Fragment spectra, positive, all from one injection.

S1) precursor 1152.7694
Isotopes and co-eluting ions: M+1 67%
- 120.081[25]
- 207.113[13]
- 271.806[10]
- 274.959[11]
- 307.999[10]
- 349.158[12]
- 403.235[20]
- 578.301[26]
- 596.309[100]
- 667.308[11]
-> Unknown. Retention 310 s. Energy setting: 35.

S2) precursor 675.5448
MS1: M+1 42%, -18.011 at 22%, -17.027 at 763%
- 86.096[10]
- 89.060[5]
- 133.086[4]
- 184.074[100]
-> Level 3: SM 32:1;O2 | C37H75N2O6P | [M+H]+. Retention 312 s. Energy setting: 35.
Fragment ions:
- m/z 86.096 C5H12N+
- m/z 184.074 C5H15NO4P+

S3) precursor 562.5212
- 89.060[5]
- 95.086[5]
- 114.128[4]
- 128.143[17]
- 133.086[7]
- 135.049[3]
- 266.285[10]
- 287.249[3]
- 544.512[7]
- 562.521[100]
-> The ion is C36H68NO3+. (p = 0.93). Retention 314 s. Energy setting: 35.
Fragment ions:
- m/z 95.086 C7H11+
- m/z 114.128 C7H16N+
- m/z 128.143 C8H18N+
- m/z 266.285 C18H36N+
- m/z 562.521 C36H68NO3+ (precursor)

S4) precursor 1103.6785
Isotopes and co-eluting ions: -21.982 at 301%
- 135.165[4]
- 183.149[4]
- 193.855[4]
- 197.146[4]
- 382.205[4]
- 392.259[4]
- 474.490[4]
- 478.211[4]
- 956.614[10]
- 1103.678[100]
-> No confident match or formula. Retention 314 s. Energy setting: 35.

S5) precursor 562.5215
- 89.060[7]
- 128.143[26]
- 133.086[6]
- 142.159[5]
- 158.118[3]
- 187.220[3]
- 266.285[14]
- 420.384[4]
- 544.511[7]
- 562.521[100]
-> The ion is C36H68NO3+. (p = 0.93). Retention 317 s. Energy setting: 35.
Fragment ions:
- m/z 128.143 C8H18N+
- m/z 142.159 C9H20N+
- m/z 158.118 C8H16NO2+
- m/z 266.285 C18H36N+
- m/z 420.384 C27H50NO2+
- m/z 544.511 C36H66NO2+ (H2O lost)
- m/z 562.521 C36H68NO3+ (precursor)

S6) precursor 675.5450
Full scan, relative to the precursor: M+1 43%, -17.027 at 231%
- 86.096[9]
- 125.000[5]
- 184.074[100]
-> Ion C37H76N2O6P+, likely [M+H]+ of C37H75N2O6P; structure open. (p = 0.96). Retention 318 s. Energy setting: 35.
Fragment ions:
- m/z 86.096 C5H12N+
- m/z 125.000 C2H6O4P+
- m/z 184.074 C5H15NO4P+

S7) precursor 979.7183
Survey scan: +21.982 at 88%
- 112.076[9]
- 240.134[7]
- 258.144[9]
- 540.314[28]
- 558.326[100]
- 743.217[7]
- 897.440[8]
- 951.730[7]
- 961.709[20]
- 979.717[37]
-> No annotation. Retention 320 s. Energy setting: 35.

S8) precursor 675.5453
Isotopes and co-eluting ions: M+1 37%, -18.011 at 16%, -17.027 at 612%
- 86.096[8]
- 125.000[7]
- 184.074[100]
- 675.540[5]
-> SM 32:1;O2, C37H75N2O6P, [M+H]+; sphingomyelin by its class-specific fragments. Retention 321 s. Energy setting: 35.
Fragment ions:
- m/z 86.096 C5H12N+
- m/z 125.000 C2H6O4P+
- m/z 184.074 C5H15NO4P+
- m/z 675.540 C37H76N2O6P+ (precursor)

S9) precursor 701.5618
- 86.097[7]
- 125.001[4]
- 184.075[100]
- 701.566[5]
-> Lipid SM 34:2;O2 (C39H77N2O6P, [M+H]+); chains and positions are not fixed. (p = 0.95). Retention 322 s. Energy setting: 35.
Fragment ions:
- m/z 86.097 C5H12N+
- m/z 184.075 C12H10NO+
- m/z 701.566 C39H78N2O6P+ (precursor)

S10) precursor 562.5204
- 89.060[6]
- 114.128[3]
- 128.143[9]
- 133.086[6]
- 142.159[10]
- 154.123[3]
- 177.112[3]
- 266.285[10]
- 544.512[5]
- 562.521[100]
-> The ion is C36H68NO3+. (p = 0.93). Retention 323 s. Energy setting: 35.
Fragment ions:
- m/z 114.128 C7H16N+
- m/z 128.143 C8H18N+
- m/z 142.159 C9H20N+
- m/z 154.123 C9H16NO+
- m/z 266.285 C18H36N+
- m/z 562.521 C36H68NO3+ (precursor)

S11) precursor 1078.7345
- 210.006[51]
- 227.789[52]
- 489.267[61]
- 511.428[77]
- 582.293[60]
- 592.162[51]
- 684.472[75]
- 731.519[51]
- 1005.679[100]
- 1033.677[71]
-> Not annotated. Retention 324 s. Energy setting: 35.

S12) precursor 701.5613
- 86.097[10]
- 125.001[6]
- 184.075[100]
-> Fragments are those of a sphingomyelin. Mass fits SM 34:2;O2, C39H77N2O6P, as [M+H]+. Retention 328 s. Energy setting: 35.
Fragment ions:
- m/z 86.097 C5H12N+
- m/z 125.001 C2H6O4P+
- m/z 184.075 C12H10NO+

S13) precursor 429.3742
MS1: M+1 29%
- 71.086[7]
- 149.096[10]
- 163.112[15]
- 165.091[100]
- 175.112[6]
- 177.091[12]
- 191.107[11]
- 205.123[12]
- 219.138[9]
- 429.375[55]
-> The ion is C29H49O2+. (p = 0.98). Retention 329 s. Energy setting: 35.
Structure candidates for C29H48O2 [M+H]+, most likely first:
- 26% Cc1c(C)c2c(c(C)c1O)CCC(C)(C=CCC(C)CCCC(C)CCCC(C)C)O2
- 74% none of these
Fragment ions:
- m/z 71.086 C5H11+
- m/z 149.096 C10H13O+
- m/z 163.112 C11H15O+
- m/z 165.091 C10H13O2+
- m/z 175.112 C12H15O+
- m/z 177.091 C11H13O2+
- m/z 191.107 C12H15O2+
- m/z 205.123 C13H17O2+
- m/z 219.138 C14H19O2+
- m/z 429.375 C29H49O2+ (precursor)

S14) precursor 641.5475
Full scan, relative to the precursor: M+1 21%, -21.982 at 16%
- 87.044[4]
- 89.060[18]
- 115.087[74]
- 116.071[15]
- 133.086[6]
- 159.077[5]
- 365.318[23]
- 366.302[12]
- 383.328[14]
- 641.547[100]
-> Ion C37H73N2O6+, likely [M+H]+ of C37H72N2O6; structure open. Likely class: Carboxylic acids and derivatives. (p = 0.93). Retention 330 s. Energy setting: 35.
Structure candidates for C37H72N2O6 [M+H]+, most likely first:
- 9% CC(C)CCCCCCCCCCCC(O)CC(=O)NC(CCCN)C(=O)OC(CCCCCCCCCC(C)C)CC(=O)O (in silico)
- 9% CC(C)CCCCCCCCCCCC(CC(=O)NC(CCCN)C(=O)O)OC(=O)CC(O)CCCCCCCCCC(C)C (in silico)
- 82% none of these
Fragment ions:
- m/z 87.044 C4H7O2+
- m/z 115.087 C5H11N2O+
- m/z 116.071 C5H10NO2+
- m/z 159.077 C6H11N2O3+
- m/z 365.318 C22H41N2O2+
- m/z 366.302 C22H40NO3+
- m/z 383.328 C22H43N2O3+
- m/z 641.547 C37H73N2O6+ (precursor)

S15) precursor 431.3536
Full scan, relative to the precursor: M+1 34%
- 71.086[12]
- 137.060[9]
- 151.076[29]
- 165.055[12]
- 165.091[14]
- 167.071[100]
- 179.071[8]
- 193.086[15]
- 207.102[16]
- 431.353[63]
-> The ion is C28H47O3+. Likely class: Prenol lipids. (p = 0.99). Retention 330 s. Energy setting: 35.
Fragment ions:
- m/z 71.086 C5H11+
- m/z 137.060 C8H9O2+
- m/z 151.076 C9H11O2+
- m/z 165.055 C9H9O3+
- m/z 165.091 C10H13O2+
- m/z 167.071 C9H11O3+
- m/z 179.071 C10H11O3+
- m/z 193.086 C11H13O3+
- m/z 207.102 C12H15O3+
- m/z 431.353 C28H47O3+ (precursor)

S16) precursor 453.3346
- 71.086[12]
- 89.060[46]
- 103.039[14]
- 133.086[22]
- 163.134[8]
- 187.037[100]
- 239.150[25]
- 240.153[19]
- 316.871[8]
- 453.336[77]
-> The ion is C28H46NaO3+. Another ion of the same compound would help confirm this. (p = 0.95). Retention 331 s. Energy setting: 35.
Fragment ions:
- m/z 71.086 C5H11+
- m/z 103.039 C4H7O3+
- m/z 163.134 C8H19O3+
- m/z 187.037 C9H8NaO3+
- m/z 453.336 C28H46NaO3+ (precursor)

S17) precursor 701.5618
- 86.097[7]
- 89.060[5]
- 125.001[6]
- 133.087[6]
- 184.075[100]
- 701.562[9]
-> Lipid SM 34:2;O2 (C39H77N2O6P, [M+H]+); chains and positions are not fixed. (p = 0.93). Retention 332 s. Energy setting: 35.
Fragment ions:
- m/z 86.097 C5H12N+
- m/z 125.001 C2H6O4P+
- m/z 184.075 C12H10NO+
- m/z 701.562 C39H78N2O6P+ (precursor)

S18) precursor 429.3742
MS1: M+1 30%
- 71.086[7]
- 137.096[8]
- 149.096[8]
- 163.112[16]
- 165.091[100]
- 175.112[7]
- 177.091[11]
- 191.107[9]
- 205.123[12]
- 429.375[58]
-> The ion is C29H49O2+. (p = 0.98). Retention 335 s. Energy setting: 35.
Fragment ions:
- m/z 71.086 C5H11+
- m/z 137.096 C9H13O+
- m/z 149.096 C10H13O+
- m/z 163.112 C11H15O+
- m/z 165.091 C10H13O2+
- m/z 175.112 C12H15O+
- m/z 177.091 C11H13O2+
- m/z 191.107 C12H15O2+
- m/z 205.123 C13H17O2+
- m/z 429.375 C29H49O2+ (precursor)

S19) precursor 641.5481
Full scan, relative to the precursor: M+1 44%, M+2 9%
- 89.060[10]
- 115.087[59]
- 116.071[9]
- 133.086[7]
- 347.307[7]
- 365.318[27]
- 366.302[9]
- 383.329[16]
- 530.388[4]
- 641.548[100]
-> Ion C37H73N2O6+, likely [M+H]+ of C37H72N2O6; structure open. (p = 0.93). Retention 336 s. Energy setting: 35.
Structure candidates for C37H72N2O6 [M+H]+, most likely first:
- 9% CC(C)CCCCCCCCCCCC(O)CC(=O)NC(CCCN)C(=O)OC(CCCCCCCCCC(C)C)CC(=O)O (in silico)
- 9% CC(C)CCCCCCCCCCCC(CC(=O)NC(CCCN)C(=O)O)OC(=O)CC(O)CCCCCCCCCC(C)C (in silico)
- 82% none of these
Fragment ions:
- m/z 115.087 C5H11N2O+
- m/z 116.071 C5H10NO2+
- m/z 347.307 C22H39N2O+
- m/z 366.302 C22H40NO3+
- m/z 383.329 C22H43N2O3+
- m/z 641.548 C37H73N2O6+ (precursor)

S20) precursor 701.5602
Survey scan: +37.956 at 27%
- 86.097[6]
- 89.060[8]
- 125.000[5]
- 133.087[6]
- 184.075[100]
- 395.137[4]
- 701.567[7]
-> Level 3: SM 34:2;O2 | C39H77N2O6P | [M+H]+. Retention 336 s. Energy setting: 35.
Fragment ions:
- m/z 86.097 C5H12N+
- m/z 125.000 C2H6O4P+
- m/z 184.075 C12H10NO+
- m/z 701.567 C39H78N2O6P+ (precursor)

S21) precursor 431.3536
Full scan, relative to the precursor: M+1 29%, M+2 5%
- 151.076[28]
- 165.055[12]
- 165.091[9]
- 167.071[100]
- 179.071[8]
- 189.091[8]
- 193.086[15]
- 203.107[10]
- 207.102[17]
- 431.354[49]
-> The ion is C28H47O3+. (p = 0.99). Retention 338 s. Energy setting: 35.
Fragment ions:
- m/z 151.076 C9H11O2+
- m/z 165.055 C9H9O3+
- m/z 165.091 C10H13O2+
- m/z 167.071 C9H11O3+
- m/z 179.071 C10H11O3+
- m/z 189.091 C12H13O2+
- m/z 193.086 C11H13O3+
- m/z 203.107 C13H15O2+
- m/z 207.102 C12H15O3+
- m/z 431.354 C28H47O3+ (precursor)

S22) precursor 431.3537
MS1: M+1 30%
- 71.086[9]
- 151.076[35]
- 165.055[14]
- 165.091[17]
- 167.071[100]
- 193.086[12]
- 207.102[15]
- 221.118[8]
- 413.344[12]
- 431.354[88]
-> The ion is C28H47O3+. Likely class: Prenol lipids. (p = 0.99). Retention 341 s. Energy setting: 35.
Fragment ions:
- m/z 71.086 C5H11+
- m/z 151.076 C9H11O2+
- m/z 165.055 C9H9O3+
- m/z 165.091 C10H13O2+
- m/z 167.071 C9H11O3+
- m/z 193.086 C11H13O3+
- m/z 207.102 C12H15O3+
- m/z 221.118 C13H17O3+
- m/z 431.354 C28H47O3+ (precursor)

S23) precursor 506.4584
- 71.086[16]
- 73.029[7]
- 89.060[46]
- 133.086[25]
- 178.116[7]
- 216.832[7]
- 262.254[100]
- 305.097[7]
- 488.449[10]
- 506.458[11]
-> Ion C32H60NO3+, likely [M+H]+ of C32H59NO3; structure open. (p = 0.93). Retention 342 s. Energy setting: 35.
Fragment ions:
- m/z 71.086 C5H11+
- m/z 73.029 C3H5O2+
- m/z 262.254 C18H32N+
- m/z 506.458 C32H60NO3+ (precursor)

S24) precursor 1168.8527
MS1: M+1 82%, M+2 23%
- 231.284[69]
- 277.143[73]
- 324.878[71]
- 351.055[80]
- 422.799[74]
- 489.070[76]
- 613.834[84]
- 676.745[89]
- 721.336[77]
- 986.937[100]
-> No annotation. Retention 347 s. Energy setting: 35.

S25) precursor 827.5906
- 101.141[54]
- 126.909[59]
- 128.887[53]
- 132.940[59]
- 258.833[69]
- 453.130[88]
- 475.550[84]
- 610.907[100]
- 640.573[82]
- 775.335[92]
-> No annotation. Retention 356 s. Energy setting: 35.

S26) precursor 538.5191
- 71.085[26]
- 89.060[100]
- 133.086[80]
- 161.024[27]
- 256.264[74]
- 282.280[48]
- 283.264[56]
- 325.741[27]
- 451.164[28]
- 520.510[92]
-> The ion is C34H68NO3+. (p = 0.99). Retention 356 s. Energy setting: 35.
Fragment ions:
- m/z 71.085 C5H11+
- m/z 256.264 C16H34NO+
- m/z 282.280 C18H36NO+
- m/z 283.264 C18H35O2+
- m/z 520.510 C34H66NO2+ (H2O lost)

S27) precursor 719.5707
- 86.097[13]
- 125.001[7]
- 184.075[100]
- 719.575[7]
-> Ion C39H80N2O7P+, likely [M+H]+ of C39H79N2O7P; structure open. (p = 0.91). Retention 359 s. Energy setting: 35.
Fragment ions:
- m/z 86.097 C5H12N+
- m/z 184.075 C12H10NO+
- m/z 719.575 C39H80N2O7P+ (precursor)

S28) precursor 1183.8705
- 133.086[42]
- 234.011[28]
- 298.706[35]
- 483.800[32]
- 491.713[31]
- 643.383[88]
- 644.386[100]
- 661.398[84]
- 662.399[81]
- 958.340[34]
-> Unknown. Retention 362 s. Energy setting: 35.

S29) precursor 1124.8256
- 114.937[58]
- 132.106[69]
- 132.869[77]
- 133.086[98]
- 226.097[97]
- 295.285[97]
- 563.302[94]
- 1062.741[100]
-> Unassigned. Retention 363 s. Energy setting: 35.

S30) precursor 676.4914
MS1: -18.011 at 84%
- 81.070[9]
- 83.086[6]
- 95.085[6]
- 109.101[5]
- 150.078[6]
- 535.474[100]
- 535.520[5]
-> Level 3: PE 31:1 | C36H70NO8P | [M+H]+. Sum composition; the individual chains are not resolved. Retention 363 s. Energy setting: 35.
Fragment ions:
- m/z 81.070 C6H9+
- m/z 83.086 C6H11+
- m/z 95.085 C7H11+
- m/z 109.101 C8H13+
- m/z 535.474 C34H63O4+

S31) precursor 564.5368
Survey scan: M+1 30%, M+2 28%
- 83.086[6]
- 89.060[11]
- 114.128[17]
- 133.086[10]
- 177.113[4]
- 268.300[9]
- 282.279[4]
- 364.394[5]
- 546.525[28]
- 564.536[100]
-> The ion is C36H70NO3+. (p = 0.99). Retention 363 s. Energy setting: 35.
Fragment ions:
- m/z 83.086 C6H11+
- m/z 114.128 C7H16N+
- m/z 268.300 C18H38N+
- m/z 282.279 C18H36NO+
- m/z 364.394 C25H50N+
- m/z 546.525 C36H68NO2+ (H2O lost)
- m/z 564.536 C36H70NO3+ (precursor)

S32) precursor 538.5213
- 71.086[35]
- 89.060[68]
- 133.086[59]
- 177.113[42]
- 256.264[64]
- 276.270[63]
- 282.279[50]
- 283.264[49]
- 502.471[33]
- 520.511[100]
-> The ion is C34H68NO3+. (p = 0.94). Retention 366 s. Energy setting: 35.
Fragment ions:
- m/z 71.086 C5H11+
- m/z 256.264 C16H34NO+
- m/z 282.279 C18H36NO+
- m/z 283.264 C18H35O2+
- m/z 520.511 C34H66NO2+ (H2O lost)

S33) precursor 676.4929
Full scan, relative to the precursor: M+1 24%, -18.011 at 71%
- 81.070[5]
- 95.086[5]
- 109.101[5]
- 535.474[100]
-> Level 3: PE 31:1 | C36H70NO8P | [M+H]+. Retention 369 s. Energy setting: 35.
Fragment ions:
- m/z 81.070 C6H9+
- m/z 95.086 C7H11+
- m/z 109.101 C8H13+
- m/z 535.474 C34H63O4+

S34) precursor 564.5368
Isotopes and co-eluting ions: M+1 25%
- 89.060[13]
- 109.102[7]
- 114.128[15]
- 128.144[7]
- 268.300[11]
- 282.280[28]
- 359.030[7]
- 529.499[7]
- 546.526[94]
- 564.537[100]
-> The ion is C36H70NO3+. (p = 0.99). Retention 369 s. Energy setting: 35.
Fragment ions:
- m/z 109.102 C8H13+
- m/z 114.128 C7H16N+
- m/z 128.144 C8H18N+
- m/z 268.300 C18H38N+
- m/z 282.280 C18H36NO+
- m/z 529.499 C36H65O2+ (H2O + NH3 lost)
- m/z 546.526 C36H68NO2+ (H2O lost)
- m/z 564.537 C36H70NO3+ (precursor)

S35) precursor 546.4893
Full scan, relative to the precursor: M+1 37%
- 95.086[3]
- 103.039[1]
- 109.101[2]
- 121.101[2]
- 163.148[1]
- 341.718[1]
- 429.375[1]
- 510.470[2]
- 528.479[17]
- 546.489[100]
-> The ion is C35H64NO3+. (p = 0.94). Retention 370 s. Energy setting: 35.
Fragment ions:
- m/z 95.086 C7H11+
- m/z 103.039 C4H7O3+
- m/z 109.101 C8H13+
- m/z 121.101 C9H13+
- m/z 163.148 C12H19+
- m/z 429.375 C29H49O2+
- m/z 528.479 C35H62NO2+ (H2O lost)
- m/z 546.489 C35H64NO3+ (precursor)

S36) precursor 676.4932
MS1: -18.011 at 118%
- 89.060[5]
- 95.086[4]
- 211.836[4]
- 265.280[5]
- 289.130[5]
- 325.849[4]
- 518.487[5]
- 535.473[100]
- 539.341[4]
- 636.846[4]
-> Level 3: PE 31:1 | C36H70NO8P | [M+H]+. Retention 371 s. Energy setting: 35.
Fragment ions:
- m/z 95.086 C7H11+
- m/z 535.473 C34H63O4+

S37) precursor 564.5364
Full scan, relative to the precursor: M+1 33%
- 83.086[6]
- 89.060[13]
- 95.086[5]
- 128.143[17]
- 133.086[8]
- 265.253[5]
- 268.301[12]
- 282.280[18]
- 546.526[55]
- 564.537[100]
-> The ion is C36H70NO3+. (p = 0.99). Retention 372 s. Energy setting: 35.
Fragment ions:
- m/z 83.086 C6H11+
- m/z 95.086 C7H11+
- m/z 128.143 C8H18N+
- m/z 265.253 C18H33O+
- m/z 268.301 C18H38N+
- m/z 282.280 C18H36NO+
- m/z 546.526 C36H68NO2+ (H2O lost)
- m/z 564.537 C36H70NO3+ (precursor)

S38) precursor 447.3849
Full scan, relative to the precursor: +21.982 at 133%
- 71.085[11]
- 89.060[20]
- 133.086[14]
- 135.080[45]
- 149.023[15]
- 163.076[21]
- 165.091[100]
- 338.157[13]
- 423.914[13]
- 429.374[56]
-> Ion C29H51O3+, likely [M+H]+ of C29H50O3; structure open. (p = 0.95). Retention 374 s. Energy setting: 35.
Structure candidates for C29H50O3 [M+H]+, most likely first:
- 38% Tocopherylquinone, CC1=C(C)C(=O)C(CCC(C)(O)CCCC(C)CCCC(C)CCCC(C)C)=C(C)C1=O
- 17% Cc1c(O)c(C)c2c(c1CO)OC(C)(CCCC(C)CCCC(C)CCCC(C)C)CC2
- 6% CC1=C(C)C2=C(CCC(C)(CCCC(C)CCCC(C)CCCC(C)C)O2)C(C)(O)C1=O
- 5% CC1=C(C)C2(O)OC(C)(CCCC(C)CCCC(C)CCCC(C)C)CCC2=C(C)C1=O
- 5% CCCCCCCCCCCCCCCCC1(C)CCC2=C(C)C(=O)C(C)=C(C)C2(O)O1
- 29% none of these
Fragment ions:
- m/z 71.085 C5H11+
- m/z 135.080 C9H11O+
- m/z 163.076 C10H11O2+
- m/z 165.091 C10H13O2+
- m/z 429.374 C29H49O2+ (H2O lost)

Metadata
Organism: Homo sapiens
MS platform: Obitrap ID-X Tribrid
Material: tibial bone
Decomposition stage: Skeletonised
Clinical group: deceased body donor
Method: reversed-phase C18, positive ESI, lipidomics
Time: 219 days post-mortem
Title: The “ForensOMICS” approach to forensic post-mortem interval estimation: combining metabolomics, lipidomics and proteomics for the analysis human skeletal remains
